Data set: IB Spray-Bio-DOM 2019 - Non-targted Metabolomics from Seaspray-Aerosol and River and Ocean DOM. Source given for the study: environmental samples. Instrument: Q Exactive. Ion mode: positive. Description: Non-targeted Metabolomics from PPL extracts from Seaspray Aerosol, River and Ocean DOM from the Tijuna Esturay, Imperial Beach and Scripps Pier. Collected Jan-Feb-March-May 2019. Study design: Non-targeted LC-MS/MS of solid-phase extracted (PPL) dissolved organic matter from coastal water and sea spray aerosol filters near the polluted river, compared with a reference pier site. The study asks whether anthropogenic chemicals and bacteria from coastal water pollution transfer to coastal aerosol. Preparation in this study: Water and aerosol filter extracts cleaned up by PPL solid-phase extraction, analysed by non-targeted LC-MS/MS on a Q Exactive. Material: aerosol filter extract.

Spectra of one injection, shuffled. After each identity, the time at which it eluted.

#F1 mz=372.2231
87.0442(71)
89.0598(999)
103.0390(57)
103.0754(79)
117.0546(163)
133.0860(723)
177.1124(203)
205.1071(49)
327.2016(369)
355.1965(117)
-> C15H34NO9+; most likely C15H30O9 as [M+NH4]+. No structure assigned. Class: Carboxylic acids and derivatives. Estimated probability 0.97. RT 4.0 min.
Possible structures for C15H30O9 [M+NH4]+ (probability): O=C(O)CCOCCOCCOCCOCCOCCOCCO (0.43); COC(=O)COCCOCCOCCOCCOCCOCCO (0.09); not listed (0.48)
Peak formulas, by exact mass: 87.0442: C4H7O2+; 89.0598: C4H9O2+; 103.0390: C4H7O3+; 103.0754: C5H11O2+; 117.0546: C5H9O3+; 177.1124: C8H17O4+; 327.2016: C14H31O8+ (CH3NO lost); 355.1965: C15H31O9+ (NH3 lost)

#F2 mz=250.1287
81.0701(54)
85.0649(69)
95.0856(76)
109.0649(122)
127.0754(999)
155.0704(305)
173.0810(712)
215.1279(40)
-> C10H20NO6+; most likely C10H16O6 as [M+NH4]+. No structure assigned. Class: Carboxylic acids and derivatives. Estimated probability 0.98. RT 4.0 min.
Possible structures for C10H16O6 [M+NH4]+ (probability): 4-acetyloxyoctanedioic acid, CC(=O)OC(CCCC(=O)O)CCC(=O)O (0.10); not listed (0.90)
Peak formulas, by exact mass: 81.0701: C6H9+; 85.0649: C5H9O+; 95.0856: C7H11+; 109.0649: C7H9O+; 127.0754: C7H11O2+; 155.0704: C8H11O3+ (C2H9NO3 lost); 173.0810: C8H13O4+ (C2H7NO2 lost)

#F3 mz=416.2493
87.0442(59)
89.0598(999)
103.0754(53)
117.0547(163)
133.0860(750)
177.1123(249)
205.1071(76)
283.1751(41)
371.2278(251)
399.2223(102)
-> C17H38NO10+; most likely C17H34O10 as [M+NH4]+. No structure assigned. Estimated probability 0.93. RT 4.3 min.
Possible structures for C17H34O10 [M+NH4]+ (probability): O=COCCOCCOCCOCCOCCOCCOCCOCCO (in silico) (0.20); not listed (0.80)
Peak formulas, by exact mass: 87.0442: C4H7O2+; 89.0598: C4H9O2+; 103.0754: C5H11O2+; 117.0547: C5H9O3+; 177.1123: C8H17O4+; 205.1071: C9H17O5+; 283.1751: C12H27O7+; 371.2278: C16H35O9+ (CH3NO lost); 399.2223: C17H35O10+ (NH3 lost)

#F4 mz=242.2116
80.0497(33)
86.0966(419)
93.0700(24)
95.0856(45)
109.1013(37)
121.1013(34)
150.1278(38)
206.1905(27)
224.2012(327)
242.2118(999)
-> C14H28NO2+; most likely C14H27NO2 as [M+H]+. No structure assigned. Estimated probability 0.83. RT 4.0 min.
Peak formulas, by exact mass: 80.0497: C5H6N+; 86.0966: C5H12N+; 93.0700: C7H9+; 95.0856: C7H11+; 109.1013: C8H13+; 206.1905: C14H24N+ (2 H2O lost); 224.2012: C14H26NO+ (H2O lost); 242.2118: precursor

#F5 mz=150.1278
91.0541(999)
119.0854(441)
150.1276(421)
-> Composition C10H16N+; not identified further. Class: Benzene and substituted derivatives. Estimated probability 1.00. RT 3.4 min.
Peak formulas, by exact mass: 91.0541: C7H7+ (C3H9N lost); 119.0854: C9H11+ (CH5N lost); 150.1276: precursor

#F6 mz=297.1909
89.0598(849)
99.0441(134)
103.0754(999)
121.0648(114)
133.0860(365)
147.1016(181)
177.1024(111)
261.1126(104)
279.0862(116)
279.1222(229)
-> C13H29O7+; most likely C13H28O7 as [M+H]+. No structure assigned. Estimated probability 0.94. RT 3.7 min.
Possible structures for C13H28O7 [M+H]+ (probability): hexaethylene glycol monomethyl ether, COCCOCCOCCOCCOCCOCCO (0.46); not listed (0.54)
Peak formulas, by exact mass: 89.0598: C4H9O2+; 99.0441: C5H7O2+; 103.0754: C5H11O2+; 121.0648: C8H9O+; 147.1016: C7H15O3+

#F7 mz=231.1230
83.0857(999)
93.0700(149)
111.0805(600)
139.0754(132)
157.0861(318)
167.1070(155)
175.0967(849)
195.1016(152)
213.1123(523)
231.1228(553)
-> Composition C11H19O5+; not identified further. Estimated probability 0.99. RT 4.2 min.
Possible structures for C11H18O5 [M+H]+ (probability): 8-(oxiran-2-ylmethoxy)-8-oxooctanoic acid, O=C(O)CCCCCCC(=O)OCC1CO1 (0.24); O=C1CCCCCCC(=O)OC(CO)CO1 (in silico) (0.03); not listed (0.73)
Peak formulas, by exact mass: 83.0857: C6H11+; 93.0700: C7H9+; 111.0805: C7H11O+; 139.0754: C8H11O2+ (C3H8O3 lost); 157.0861: C8H13O3+ (C3H6O2 lost); 167.1070: C10H15O2+ (CH2O2 + H2O lost); 175.0967: C8H15O4+ (C3H4O lost); 195.1016: C11H15O3+ (2 H2O lost); 213.1123: C11H17O4+ (H2O lost); 231.1228: precursor

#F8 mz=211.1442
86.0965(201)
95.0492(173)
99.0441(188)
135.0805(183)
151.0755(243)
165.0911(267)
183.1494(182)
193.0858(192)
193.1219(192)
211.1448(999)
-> C11H19N2O2+; most likely C11H18N2O2 as [M+H]+. No structure assigned. Estimated probability 0.95. RT 3.9 min.
Peak formulas, by exact mass: 86.0965: C5H12N+; 95.0492: C6H7O+; 99.0441: C5H7O2+; 151.0755: C9H11O2+ (C2H8N2 lost); 165.0911: C10H13O2+ (CH6N2 lost); 183.1494: C10H19N2O+ (CO lost); 211.1448: precursor

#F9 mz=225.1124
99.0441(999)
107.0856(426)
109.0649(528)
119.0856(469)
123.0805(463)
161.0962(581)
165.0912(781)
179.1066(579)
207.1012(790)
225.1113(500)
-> Formula C12H16O4 ([M+H]+), rings plus double bonds: 5. No structure assigned. RT 3.6 min.
Peak formulas, by exact mass: 99.0441: C5H7O2+; 107.0856: C8H11+; 109.0649: C7H9O+; 119.0856: C9H11+; 161.0962: C11H13O+ (CH2O2 + H2O lost); 165.0912: C10H13O2+ (C2H4O2 lost); 179.1066: C11H15O2+ (CH2O2 lost); 207.1012: C12H15O3+ (H2O lost); 225.1113: precursor

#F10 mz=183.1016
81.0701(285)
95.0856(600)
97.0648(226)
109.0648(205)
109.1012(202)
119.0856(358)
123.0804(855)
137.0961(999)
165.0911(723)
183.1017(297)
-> Composition C10H15O3+; not identified further. Estimated probability 1.00. RT 3.7 min.
Peak formulas, by exact mass: 81.0701: C6H9+; 95.0856: C7H11+ (C3H4O3 lost); 97.0648: C6H9O+ (C4H6O2 lost); 109.0648: C7H9O+ (C3H6O2 lost); 109.1012: C8H13+ (C2H2O3 lost); 119.0856: C9H11+ (CH2O2 + H2O lost); 137.0961: C9H13O+ (CH2O2 lost); 165.0911: C10H13O2+ (H2O lost); 183.1017: precursor

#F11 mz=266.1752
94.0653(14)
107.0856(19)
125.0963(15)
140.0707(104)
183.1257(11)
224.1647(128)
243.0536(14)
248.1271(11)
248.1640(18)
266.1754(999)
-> Composition C15H24NO3+; not identified further. Estimated probability 0.99. RT 3.2 min.
Peak formulas, by exact mass: 94.0653: C6H8N+; 107.0856: C8H11+; 125.0963: C8H13O+; 140.0707: C7H10NO2+; 224.1647: C13H22NO2+ (C2H2O lost); 248.1640: C15H22NO2+ (H2O lost); 266.1754: precursor

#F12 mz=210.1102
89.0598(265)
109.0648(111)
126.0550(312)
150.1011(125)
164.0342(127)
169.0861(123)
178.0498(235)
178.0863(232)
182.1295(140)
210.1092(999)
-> C9H17NNaO3+; most likely C9H17NO3 as [M+Na]+. No structure assigned. This ion alone may not settle the call. Estimated probability 0.92. RT 4.1 min.
Peak formulas, by exact mass: 89.0598: C4H9O2+; 109.0648: C7H9O+; 126.0550: C6H8NO2+ (C3H9NaO lost); 169.0861: C9H13O3+ (H4NNa lost); 210.1092: precursor

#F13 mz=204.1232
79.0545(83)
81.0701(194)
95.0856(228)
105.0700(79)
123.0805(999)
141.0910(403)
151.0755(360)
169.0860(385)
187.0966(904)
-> Composition C9H18NO4+; not identified further. Estimated probability 1.00. RT 4.0 min.
Peak formulas, by exact mass: 79.0545: C6H7+; 81.0701: C6H9+; 95.0856: C7H11+; 105.0700: C8H9+ (CH9NO4 lost); 141.0910: C8H13O2+ (CH5NO2 lost); 151.0755: C9H11O2+ (2 H2O + NH3 lost); 169.0860: C9H13O3+ (H2O + NH3 lost); 187.0966: C9H15O4+ (NH3 lost)

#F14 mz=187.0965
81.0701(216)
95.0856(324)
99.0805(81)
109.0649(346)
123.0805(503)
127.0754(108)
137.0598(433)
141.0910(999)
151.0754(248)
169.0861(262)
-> C9H15O4+; most likely C9H14O4 as [M+H]+. No structure assigned. Estimated probability 0.93. RT 3.6 min.
Peak formulas, by exact mass: 81.0701: C6H9+; 95.0856: C7H11+ (C2H4O4 lost); 99.0805: C6H11O+ (C3H4O3 lost); 109.0649: C7H9O+ (C2H6O3 lost); 127.0754: C7H11O2+ (C2H4O2 lost); 137.0598: C8H9O2+ (CH6O2 lost); 141.0910: C8H13O2+ (CH2O2 lost); 151.0754: C9H11O2+ (2 H2O lost); 169.0861: C9H13O3+ (H2O lost)

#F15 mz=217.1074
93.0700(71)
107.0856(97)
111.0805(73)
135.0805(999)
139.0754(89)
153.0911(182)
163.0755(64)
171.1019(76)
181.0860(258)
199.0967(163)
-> C10H17O5+; most likely C10H16O5 as [M+H]+. No structure assigned. Estimated probability 0.98. RT 3.8 min.
Peak formulas, by exact mass: 93.0700: C7H9+; 107.0856: C8H11+; 111.0805: C7H11O+; 139.0754: C8H11O2+ (C2H6O3 lost); 153.0911: C9H13O2+ (CH2O2 + H2O lost); 163.0755: C10H11O2+ (3 H2O lost); 171.1019: C9H15O3+ (CH2O2 lost); 181.0860: C10H13O3+ (2 H2O lost); 199.0967: C10H15O4+ (H2O lost)

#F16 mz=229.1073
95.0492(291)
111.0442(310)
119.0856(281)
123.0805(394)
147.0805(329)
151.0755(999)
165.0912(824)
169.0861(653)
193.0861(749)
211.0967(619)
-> C11H17O5+; most likely C11H16O5 as [M+H]+. No structure assigned. Estimated probability 0.89. RT 3.2 min.
Peak formulas, by exact mass: 95.0492: C6H7O+; 111.0442: C6H7O2+; 119.0856: C9H11+; 147.0805: C10H11O+ (CH6O4 lost); 151.0755: C9H11O2+ (C2H6O3 lost); 165.0912: C10H13O2+ (CH2O2 + H2O lost); 169.0861: C9H13O3+ (C2H4O2 lost); 193.0861: C11H13O3+ (2 H2O lost); 211.0967: C11H15O4+ (H2O lost)

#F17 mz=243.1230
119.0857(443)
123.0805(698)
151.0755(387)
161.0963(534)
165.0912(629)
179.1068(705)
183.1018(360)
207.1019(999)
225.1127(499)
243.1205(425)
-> C12H19O5+ fits the precursor and fragments; [M+H]+ of C12H18O5. Structure not assigned. RT 3.9 min.
Peak formulas, by exact mass: 119.0857: C9H11+; 151.0755: C9H11O2+ (C3H8O3 lost); 161.0963: C11H13O+ (CH6O4 lost); 165.0912: C10H13O2+ (C2H6O3 lost); 179.1068: C11H15O2+ (CH2O2 + H2O lost); 183.1018: C10H15O3+ (C2H4O2 lost); 207.1019: C12H15O3+ (2 H2O lost); 225.1127: C12H17O4+ (H2O lost); 243.1205: precursor

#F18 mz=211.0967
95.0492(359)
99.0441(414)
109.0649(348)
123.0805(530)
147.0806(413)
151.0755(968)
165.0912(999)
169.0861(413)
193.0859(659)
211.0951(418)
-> Composition C11H15O4+; not identified further. Estimated probability 1.00. RT 3.7 min.
Peak formulas, by exact mass: 95.0492: C6H7O+; 99.0441: C5H7O2+; 109.0649: C7H9O+; 147.0806: C10H11O+ (CH2O2 + H2O lost); 151.0755: C9H11O2+ (C2H4O2 lost); 165.0912: C10H13O2+ (CH2O2 lost); 169.0861: C9H13O3+ (C2H2O lost); 193.0859: C11H13O3+ (H2O lost); 211.0951: precursor

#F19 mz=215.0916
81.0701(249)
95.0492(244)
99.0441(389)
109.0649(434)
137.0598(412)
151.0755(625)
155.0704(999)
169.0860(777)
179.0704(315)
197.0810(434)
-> Composition C10H15O5+; not identified further. Estimated probability 1.00. RT 3.1 min.
Peak formulas, by exact mass: 81.0701: C6H9+; 95.0492: C6H7O+; 99.0441: C5H7O2+; 109.0649: C7H9O+; 137.0598: C8H9O2+ (C2H6O3 lost); 151.0755: C9H11O2+ (CH2O2 + H2O lost); 155.0704: C8H11O3+ (C2H4O2 lost); 169.0860: C9H13O3+ (CH2O2 lost); 179.0704: C10H11O3+ (2 H2O lost); 197.0810: C10H13O4+ (H2O lost)

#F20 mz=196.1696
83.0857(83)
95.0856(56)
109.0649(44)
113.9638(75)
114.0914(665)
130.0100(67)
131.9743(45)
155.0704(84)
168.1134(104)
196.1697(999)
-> Composition C12H22NO+; not identified further. Estimated probability 0.99. RT 3.1 min.
Possible structures for C12H23NO2 [M+H-H2O]+ (probability): 6-(cyclohexylamino)hexanoic acid, O=C(O)CCCCCNC1CCCCC1 (0.18); not listed (0.82)
Peak formulas, by exact mass: 83.0857: C6H11+; 95.0856: C7H11+; 109.0649: C7H9O+ (C5H13N lost); 114.0914: C6H12NO+ (C6H10 lost); 196.1697: precursor

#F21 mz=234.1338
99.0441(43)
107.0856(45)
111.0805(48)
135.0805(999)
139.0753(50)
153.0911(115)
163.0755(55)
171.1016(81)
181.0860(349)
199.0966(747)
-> Composition C10H20NO5+; not identified further. Estimated probability 1.00. RT 3.8 min.
Peak formulas, by exact mass: 99.0441: C5H7O2+; 107.0856: C8H11+; 111.0805: C7H11O+; 139.0753: C8H11O2+ (C2H9NO3 lost); 153.0911: C9H13O2+ (CH7NO3 lost); 163.0755: C10H11O2+ (H9NO3 lost); 171.1016: C9H15O3+ (CH5NO2 lost); 181.0860: C10H13O3+ (2 H2O + NH3 lost); 199.0966: C10H15O4+ (H2O + NH3 lost)

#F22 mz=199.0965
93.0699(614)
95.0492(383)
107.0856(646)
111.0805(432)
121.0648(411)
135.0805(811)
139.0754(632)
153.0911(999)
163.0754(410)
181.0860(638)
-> C10H15O4+; most likely C10H14O4 as [M+H]+. No structure assigned. Estimated probability 0.91. RT 3.3 min.
Peak formulas, by exact mass: 93.0699: C7H9+; 95.0492: C6H7O+; 107.0856: C8H11+ (C2H4O4 lost); 111.0805: C7H11O+ (C3H4O3 lost); 121.0648: C8H9O+ (C2H6O3 lost); 139.0754: C8H11O2+ (C2H4O2 lost); 153.0911: C9H13O2+ (CH2O2 lost); 163.0754: C10H11O2+ (2 H2O lost); 181.0860: C10H13O3+ (H2O lost)

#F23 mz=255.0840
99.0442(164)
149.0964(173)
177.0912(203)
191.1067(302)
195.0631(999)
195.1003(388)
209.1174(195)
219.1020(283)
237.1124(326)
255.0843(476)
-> Composition C10H16NaO6+; not identified further. Estimated probability 0.94. RT 4.1 min.
Peak formulas, by exact mass: 99.0442: C5H7O2+; 195.0631: C8H12NaO4+ (C2H4O2 lost); 255.0843: precursor
